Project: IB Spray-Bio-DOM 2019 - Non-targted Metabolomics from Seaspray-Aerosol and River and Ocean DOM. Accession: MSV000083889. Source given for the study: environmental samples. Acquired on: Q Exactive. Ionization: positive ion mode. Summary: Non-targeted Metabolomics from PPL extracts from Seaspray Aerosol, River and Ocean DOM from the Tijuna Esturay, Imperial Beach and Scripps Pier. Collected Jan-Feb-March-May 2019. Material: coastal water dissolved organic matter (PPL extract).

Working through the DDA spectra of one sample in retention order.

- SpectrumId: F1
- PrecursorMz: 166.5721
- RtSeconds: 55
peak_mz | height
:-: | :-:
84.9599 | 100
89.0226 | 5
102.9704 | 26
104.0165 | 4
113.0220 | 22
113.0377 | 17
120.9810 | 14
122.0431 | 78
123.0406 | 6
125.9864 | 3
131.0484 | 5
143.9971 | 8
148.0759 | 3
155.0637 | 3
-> No annotation.

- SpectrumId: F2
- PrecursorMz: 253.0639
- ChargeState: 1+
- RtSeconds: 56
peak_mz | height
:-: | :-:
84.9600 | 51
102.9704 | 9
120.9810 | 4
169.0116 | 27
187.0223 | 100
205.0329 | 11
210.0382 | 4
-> No confident match or formula.

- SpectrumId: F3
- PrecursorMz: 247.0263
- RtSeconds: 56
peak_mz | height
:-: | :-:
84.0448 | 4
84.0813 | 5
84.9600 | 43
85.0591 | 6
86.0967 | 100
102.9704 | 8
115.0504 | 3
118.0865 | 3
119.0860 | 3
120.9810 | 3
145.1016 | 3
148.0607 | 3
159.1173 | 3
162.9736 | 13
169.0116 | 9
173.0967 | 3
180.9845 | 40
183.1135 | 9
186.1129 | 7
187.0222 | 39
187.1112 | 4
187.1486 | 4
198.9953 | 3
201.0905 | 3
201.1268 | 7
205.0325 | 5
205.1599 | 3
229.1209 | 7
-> No annotation.

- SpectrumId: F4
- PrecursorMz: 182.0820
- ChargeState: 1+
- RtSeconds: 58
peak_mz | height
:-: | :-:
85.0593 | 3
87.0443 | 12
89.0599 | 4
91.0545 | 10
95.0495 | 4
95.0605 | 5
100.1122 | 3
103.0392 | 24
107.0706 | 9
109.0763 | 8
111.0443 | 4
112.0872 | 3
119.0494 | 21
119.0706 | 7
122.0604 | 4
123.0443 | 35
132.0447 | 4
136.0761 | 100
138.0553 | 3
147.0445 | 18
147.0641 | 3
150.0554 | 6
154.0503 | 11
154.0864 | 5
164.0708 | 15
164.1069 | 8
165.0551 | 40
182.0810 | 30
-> Tentative: Tyrosine (C9H11NO3, [M+H]+), NC(Cc1ccc(O)cc1)C(=O)O, or a close isomer. Belongs to Organic acids and derivatives / Carboxylic acids and derivatives.
Assigned peaks: 91.0545: C7H7+ | 95.0495: C6H7O+ | 119.0494: C8H7O+ | 123.0443: C7H7O2+ | 136.0761: C8H10NO+ | 147.0445: C9H7O2+ | 165.0551: C9H9O3+ | 182.0810: C9H12NO3+ precursor

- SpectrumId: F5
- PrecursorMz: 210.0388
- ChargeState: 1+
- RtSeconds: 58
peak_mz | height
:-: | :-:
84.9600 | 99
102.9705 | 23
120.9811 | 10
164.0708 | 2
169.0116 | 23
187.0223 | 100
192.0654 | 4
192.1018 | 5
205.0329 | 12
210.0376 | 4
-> Not annotated.

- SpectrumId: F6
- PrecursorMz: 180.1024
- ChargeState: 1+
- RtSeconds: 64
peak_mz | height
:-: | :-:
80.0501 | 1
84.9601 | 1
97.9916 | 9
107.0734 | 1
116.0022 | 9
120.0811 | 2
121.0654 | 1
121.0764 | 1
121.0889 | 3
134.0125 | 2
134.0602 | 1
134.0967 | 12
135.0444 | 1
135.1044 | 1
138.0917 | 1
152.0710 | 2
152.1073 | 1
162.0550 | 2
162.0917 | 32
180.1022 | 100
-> C10H14NO2+; most likely C10H13NO2 as [M+H]+. No structure assigned.
Assigned peaks: 120.0811: C8H10N+ | 134.0967: C9H12N+ | 135.0444: C8H7O2+ | 152.0710: C8H10NO2+ | 162.0917: C10H12NO+ | 180.1022: C10H14NO2+ precursor
Candidates for C10H13NO2 [M+H]+, with the chance of each: 0.20 fusaric acid, CCCCc1ccc(C(=O)O)nc1 | 0.04 3-(5-ethyl-2-pyridinyl)propanoic acid, CCc1ccc(CCC(=O)O)nc1 | 0.76 none of these

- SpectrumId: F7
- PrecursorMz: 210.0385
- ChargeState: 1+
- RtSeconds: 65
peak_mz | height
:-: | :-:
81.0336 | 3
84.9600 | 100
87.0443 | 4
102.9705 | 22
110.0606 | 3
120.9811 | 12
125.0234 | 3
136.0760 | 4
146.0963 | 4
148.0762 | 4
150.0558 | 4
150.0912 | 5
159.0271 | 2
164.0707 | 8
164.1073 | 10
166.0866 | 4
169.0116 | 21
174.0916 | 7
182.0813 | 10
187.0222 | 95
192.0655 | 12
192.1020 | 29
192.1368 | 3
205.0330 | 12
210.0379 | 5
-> Not annotated.

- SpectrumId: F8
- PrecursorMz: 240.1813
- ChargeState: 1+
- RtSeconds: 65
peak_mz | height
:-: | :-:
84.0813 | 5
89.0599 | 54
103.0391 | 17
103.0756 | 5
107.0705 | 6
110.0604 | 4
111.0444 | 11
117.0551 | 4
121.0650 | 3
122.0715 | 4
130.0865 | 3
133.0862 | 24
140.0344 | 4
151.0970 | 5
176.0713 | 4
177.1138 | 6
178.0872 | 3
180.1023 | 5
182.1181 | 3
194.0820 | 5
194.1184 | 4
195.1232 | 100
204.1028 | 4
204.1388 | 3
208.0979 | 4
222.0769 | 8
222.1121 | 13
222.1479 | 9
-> C10H26NO5+; most likely C10H22O5 as [M+NH4]+. No structure assigned. Class: Organooxygen compounds.
Assigned peaks: 89.0599: C4H9O2+ | 103.0391: C4H7O3+ | 103.0756: C5H11O2+ | 107.0705: C4H11O3+ | 111.0444: C6H7O2+ | 117.0551: C5H9O3+ | 151.0970: C6H15O4+ | 195.1232: C8H19O5+
Candidates for C10H22O5 [M+NH4]+, with the chance of each: 0.43 3,6,9,12-Tetraoxatetradecan-1-ol, CCOCCOCCOCCOCCO | 0.57 none of these

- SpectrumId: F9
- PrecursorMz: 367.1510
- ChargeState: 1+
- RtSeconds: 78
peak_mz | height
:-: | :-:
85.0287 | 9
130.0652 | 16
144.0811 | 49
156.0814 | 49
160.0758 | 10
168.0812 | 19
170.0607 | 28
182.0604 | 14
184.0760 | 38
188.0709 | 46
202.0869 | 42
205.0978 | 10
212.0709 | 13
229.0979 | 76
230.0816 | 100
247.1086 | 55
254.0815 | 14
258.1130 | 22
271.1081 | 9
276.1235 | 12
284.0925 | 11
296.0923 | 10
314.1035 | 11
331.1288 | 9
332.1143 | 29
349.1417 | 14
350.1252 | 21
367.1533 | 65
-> Unassigned.

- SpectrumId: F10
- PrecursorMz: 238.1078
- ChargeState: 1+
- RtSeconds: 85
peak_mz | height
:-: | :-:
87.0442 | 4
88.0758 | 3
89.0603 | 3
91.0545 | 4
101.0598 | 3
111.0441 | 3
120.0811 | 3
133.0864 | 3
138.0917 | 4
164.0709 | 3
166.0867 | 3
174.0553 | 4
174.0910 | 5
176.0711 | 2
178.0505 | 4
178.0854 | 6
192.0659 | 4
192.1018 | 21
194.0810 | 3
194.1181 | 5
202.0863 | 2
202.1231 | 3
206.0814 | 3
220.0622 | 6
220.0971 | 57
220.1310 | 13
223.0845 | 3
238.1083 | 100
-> Ion formula C12H16NO4+; adduct and structure open.
Assigned peaks: 87.0442: C4H7O2+ | 88.0758: C4H10NO+ | 89.0603: C4H9O2+ | 91.0545: C7H7+ | 101.0598: C5H9O2+ | 111.0441: C6H7O2+ | 120.0811: C8H10N+ | 138.0917: C8H12NO+ | 164.0709: C9H10NO2+ | 166.0867: C9H12NO2+ | 174.0553: C10H8NO2+ | 174.0910: C11H12NO+ | 176.0711: C10H10NO2+ | 178.0505: C9H8NO3+ | 192.0659: C10H10NO3+ | 192.1018: C11H14NO2+ | 194.0810: C10H12NO3+ | 194.1181: C11H16NO2+ | 202.0863: C12H12NO2+ | 206.0814: C11H12NO3+ | 220.0971: C12H14NO3+ | 238.1083: C12H16NO4+ precursor

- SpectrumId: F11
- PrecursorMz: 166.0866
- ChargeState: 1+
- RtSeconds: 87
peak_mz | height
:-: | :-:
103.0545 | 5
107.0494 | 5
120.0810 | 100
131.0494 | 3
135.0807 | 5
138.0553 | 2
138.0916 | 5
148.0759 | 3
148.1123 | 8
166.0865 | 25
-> Ion formula C9H12NO2+; adduct and structure open.
Assigned peaks: 103.0545: C8H7+ | 107.0494: C7H7O+ | 120.0810: C8H10N+ | 138.0916: C8H12NO+ | 166.0865: C9H12NO2+ precursor

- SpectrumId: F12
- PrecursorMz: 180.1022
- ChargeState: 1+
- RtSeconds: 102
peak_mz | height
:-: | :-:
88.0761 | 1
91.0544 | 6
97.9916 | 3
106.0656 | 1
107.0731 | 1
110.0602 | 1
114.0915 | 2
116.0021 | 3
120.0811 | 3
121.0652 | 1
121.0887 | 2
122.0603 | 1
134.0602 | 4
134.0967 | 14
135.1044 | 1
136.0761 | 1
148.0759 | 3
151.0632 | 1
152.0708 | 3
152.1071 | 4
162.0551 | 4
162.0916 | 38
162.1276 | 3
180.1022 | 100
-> C10H14NO2+; most likely C10H13NO2 as [M+H]+. No structure assigned.
Assigned peaks: 91.0544: C7H7+ | 114.0915: C6H12NO+ | 120.0811: C8H10N+ | 134.0602: C8H8NO+ | 134.0967: C9H12N+ | 148.0759: C9H10NO+ | 152.0708: C8H10NO2+ | 152.1071: C9H14NO+ | 162.0916: C10H12NO+ | 180.1022: C10H14NO2+ precursor
Candidates for C10H13NO2 [M+H]+, with the chance of each: 0.20 fusaric acid, CCCCc1ccc(C(=O)O)nc1 | 0.04 3-(5-ethyl-2-pyridinyl)propanoic acid, CCc1ccc(CCC(=O)O)nc1 | 0.76 none of these

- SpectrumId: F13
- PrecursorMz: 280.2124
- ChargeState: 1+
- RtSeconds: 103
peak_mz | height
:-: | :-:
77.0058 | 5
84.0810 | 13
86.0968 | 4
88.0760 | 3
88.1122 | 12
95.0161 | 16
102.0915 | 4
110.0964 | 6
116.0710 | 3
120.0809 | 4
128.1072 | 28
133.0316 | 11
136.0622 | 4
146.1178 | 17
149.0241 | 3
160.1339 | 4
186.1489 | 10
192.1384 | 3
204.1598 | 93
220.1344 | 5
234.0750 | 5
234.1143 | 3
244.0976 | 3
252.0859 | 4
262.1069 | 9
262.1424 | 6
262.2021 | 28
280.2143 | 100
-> Unknown.

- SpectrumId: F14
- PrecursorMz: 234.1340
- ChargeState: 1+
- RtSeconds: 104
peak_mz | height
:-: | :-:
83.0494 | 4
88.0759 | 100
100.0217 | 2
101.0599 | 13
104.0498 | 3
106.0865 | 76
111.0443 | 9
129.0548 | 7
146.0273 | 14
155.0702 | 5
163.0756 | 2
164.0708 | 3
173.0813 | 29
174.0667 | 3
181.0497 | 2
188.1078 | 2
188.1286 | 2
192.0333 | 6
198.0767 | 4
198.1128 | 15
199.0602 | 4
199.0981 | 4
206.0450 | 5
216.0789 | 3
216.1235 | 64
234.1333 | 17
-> C10H20NO5+; most likely C10H19NO5 as [M+H]+. No structure assigned.
Assigned peaks: 88.0759: C4H10NO+ | 101.0599: C5H9O2+ | 106.0865: C4H12NO2+ | 111.0443: C6H7O2+ | 129.0548: C6H9O3+ | 155.0702: C8H11O3+ | 173.0813: C8H13O4+ | 198.1128: C10H16NO3+ | 216.1235: C10H18NO4+ | 234.1333: C10H20NO5+ precursor
Candidates for C10H19NO5 [M+H]+, with the chance of each: 0.08 O=C(O)CCCCC(=O)OCCNCCO (in silico) | 0.04 6-[bis(2-hydroxyethyl)amino]-6-oxohexanoic acid, O=C(O)CCCCC(=O)N(CCO)CCO (in silico) | 0.88 none of these

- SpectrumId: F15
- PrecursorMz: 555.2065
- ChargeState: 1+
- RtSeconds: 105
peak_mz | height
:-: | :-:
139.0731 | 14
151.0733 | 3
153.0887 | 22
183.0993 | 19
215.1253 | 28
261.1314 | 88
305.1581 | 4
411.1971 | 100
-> No annotation.

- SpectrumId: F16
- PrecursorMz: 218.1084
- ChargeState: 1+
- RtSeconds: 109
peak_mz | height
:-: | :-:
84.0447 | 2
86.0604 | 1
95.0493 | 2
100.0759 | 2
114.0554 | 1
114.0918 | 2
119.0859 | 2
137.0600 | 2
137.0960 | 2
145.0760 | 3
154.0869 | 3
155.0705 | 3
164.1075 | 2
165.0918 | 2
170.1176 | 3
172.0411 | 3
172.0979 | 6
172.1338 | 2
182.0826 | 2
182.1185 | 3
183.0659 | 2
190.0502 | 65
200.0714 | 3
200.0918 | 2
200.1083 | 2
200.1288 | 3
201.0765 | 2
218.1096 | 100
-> Not annotated.

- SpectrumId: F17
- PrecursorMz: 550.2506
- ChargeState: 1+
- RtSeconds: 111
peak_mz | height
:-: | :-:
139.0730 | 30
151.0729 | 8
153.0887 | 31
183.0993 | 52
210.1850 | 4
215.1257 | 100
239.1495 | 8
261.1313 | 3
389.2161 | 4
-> Not annotated.

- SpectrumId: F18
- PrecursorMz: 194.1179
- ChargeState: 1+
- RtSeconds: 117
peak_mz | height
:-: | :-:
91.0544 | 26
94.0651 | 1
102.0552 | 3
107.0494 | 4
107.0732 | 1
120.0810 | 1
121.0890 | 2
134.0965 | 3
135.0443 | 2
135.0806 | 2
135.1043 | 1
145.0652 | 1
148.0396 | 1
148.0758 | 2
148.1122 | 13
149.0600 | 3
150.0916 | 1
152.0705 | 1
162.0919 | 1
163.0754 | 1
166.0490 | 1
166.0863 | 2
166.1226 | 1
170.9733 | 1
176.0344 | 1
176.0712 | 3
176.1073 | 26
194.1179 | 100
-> C11H16NO2+; most likely C11H15NO2 as [M+H]+. No structure assigned.
Assigned peaks: 91.0544: C7H7+ | 94.0651: C6H8N+ | 102.0552: C4H8NO2+ | 107.0494: C7H7O+ | 134.0965: C9H12N+ | 135.0443: C8H7O2+ | 135.0806: C9H11O+ | 148.0758: C9H10NO+ | 148.1122: C10H14N+ | 149.0600: C9H9O2+ | 166.0863: C9H12NO2+ | 166.1226: C10H16NO+ | 176.1073: C11H14NO+ | 194.1179: C11H16NO2+ precursor

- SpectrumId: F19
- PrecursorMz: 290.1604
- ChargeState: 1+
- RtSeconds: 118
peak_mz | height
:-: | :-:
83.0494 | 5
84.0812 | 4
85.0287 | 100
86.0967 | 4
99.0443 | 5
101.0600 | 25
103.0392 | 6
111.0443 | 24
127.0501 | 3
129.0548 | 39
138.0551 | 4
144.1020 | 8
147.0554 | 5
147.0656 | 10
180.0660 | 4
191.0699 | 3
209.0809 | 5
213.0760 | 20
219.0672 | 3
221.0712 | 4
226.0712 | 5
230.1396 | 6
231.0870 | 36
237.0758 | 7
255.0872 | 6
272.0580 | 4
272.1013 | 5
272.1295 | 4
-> CAR 6:1;O2, C13H23NO6, [M+H]+; acylcarnitine by its class-specific fragments. The places of the oxygens and of any double bond are not determined.
Assigned peaks: 83.0494: C5H7O+ | 85.0287: C4H5O2+ | 99.0443: C5H7O2+ | 101.0600: C5H9O2+ | 103.0392: C4H7O3+ | 111.0443: C6H7O2+ | 129.0548: C6H9O3+ | 144.1020: C7H14NO2+ | 147.0656: C6H11O4+ | 209.0809: C11H13O4+ | 213.0760: C10H13O5+ | 230.1396: C11H20NO4+ | 231.0870: C10H15O6+

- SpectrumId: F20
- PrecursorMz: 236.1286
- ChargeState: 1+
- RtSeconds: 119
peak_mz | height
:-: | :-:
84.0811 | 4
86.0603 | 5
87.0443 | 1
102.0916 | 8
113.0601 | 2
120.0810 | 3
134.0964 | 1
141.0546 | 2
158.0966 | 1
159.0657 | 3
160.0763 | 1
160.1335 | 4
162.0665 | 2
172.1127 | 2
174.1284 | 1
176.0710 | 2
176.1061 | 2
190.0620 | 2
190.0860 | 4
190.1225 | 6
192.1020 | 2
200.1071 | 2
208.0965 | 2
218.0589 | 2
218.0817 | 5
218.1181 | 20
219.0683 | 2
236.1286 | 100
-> Ion formula C13H18NO3+; adduct and structure open.
Assigned peaks: 84.0811: C5H10N+ | 86.0603: C4H8NO+ | 87.0443: C4H7O2+ | 102.0916: C5H12NO+ | 113.0601: C6H9O2+ | 120.0810: C8H10N+ | 134.0964: C9H12N+ | 141.0546: C7H9O3+ | 158.0966: C11H12N+ | 160.0763: C10H10NO+ | 172.1127: C12H14N+ | 174.1284: C12H16N+ | 176.0710: C10H10NO2+ | 190.0860: C11H12NO2+ | 190.1225: C12H16NO+ | 192.1020: C11H14NO2+ | 200.1071: C13H14NO+ | 208.0965: C11H14NO3+ | 218.1181: C13H16NO2+ | 236.1286: C13H18NO3+ precursor

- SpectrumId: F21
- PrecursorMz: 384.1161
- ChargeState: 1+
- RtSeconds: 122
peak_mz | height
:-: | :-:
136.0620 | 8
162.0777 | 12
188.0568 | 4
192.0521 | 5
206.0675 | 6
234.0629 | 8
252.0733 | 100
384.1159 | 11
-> Level 2: S-N6-succinyladenosine | C14H17N5O8 | [M+H]+ | OC(=O)C(CC(=O)O)Nc1ncnc2c1ncn2C1OC(CO)C(O)C1O. Class: Nucleosides, nucleotides, and analogues > Purine nucleosides.
Assigned peaks: 136.0620: C5H6N5+ protonated adenine | 162.0777: C7H8N5+ | 188.0568: C8H6N5O+ | 192.0521: C7H6N5O2+ | 206.0675: C8H8N5O2+ | 234.0629: C9H8N5O3+ | 252.0733: C9H10N5O4+ | 384.1159: C14H18N5O8+ precursor

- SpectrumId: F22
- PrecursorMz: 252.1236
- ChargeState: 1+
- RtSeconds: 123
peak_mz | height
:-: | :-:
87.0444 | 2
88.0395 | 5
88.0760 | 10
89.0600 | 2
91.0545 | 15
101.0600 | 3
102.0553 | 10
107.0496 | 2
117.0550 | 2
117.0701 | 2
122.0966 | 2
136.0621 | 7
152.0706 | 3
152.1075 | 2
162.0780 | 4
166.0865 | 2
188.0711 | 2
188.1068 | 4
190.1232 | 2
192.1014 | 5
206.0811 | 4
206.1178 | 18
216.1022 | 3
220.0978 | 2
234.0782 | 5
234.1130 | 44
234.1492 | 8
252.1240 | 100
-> C13H18NO4+; most likely C13H17NO4 as [M+H]+. No structure assigned.
Assigned peaks: 87.0444: C4H7O2+ | 88.0395: C3H6NO2+ | 88.0760: C4H10NO+ | 89.0600: C4H9O2+ | 91.0545: C7H7+ | 101.0600: C5H9O2+ | 102.0553: C4H8NO2+ | 107.0496: C7H7O+ | 117.0550: C5H9O3+ | 117.0701: C9H9+ | 122.0966: C8H12N+ | 152.0706: C8H10NO2+ | 152.1075: C9H14NO+ | 166.0865: C9H12NO2+ | 188.0711: C11H10NO2+ | 188.1068: C12H14NO+ | 190.1232: C12H16NO+ | 192.1014: C11H14NO2+ | 206.0811: C11H12NO3+ | 206.1178: C12H16NO2+ | 216.1022: C13H14NO2+ | 220.0978: C12H14NO3+ | 234.1130: C13H16NO3+ | 252.1240: C13H18NO4+ precursor
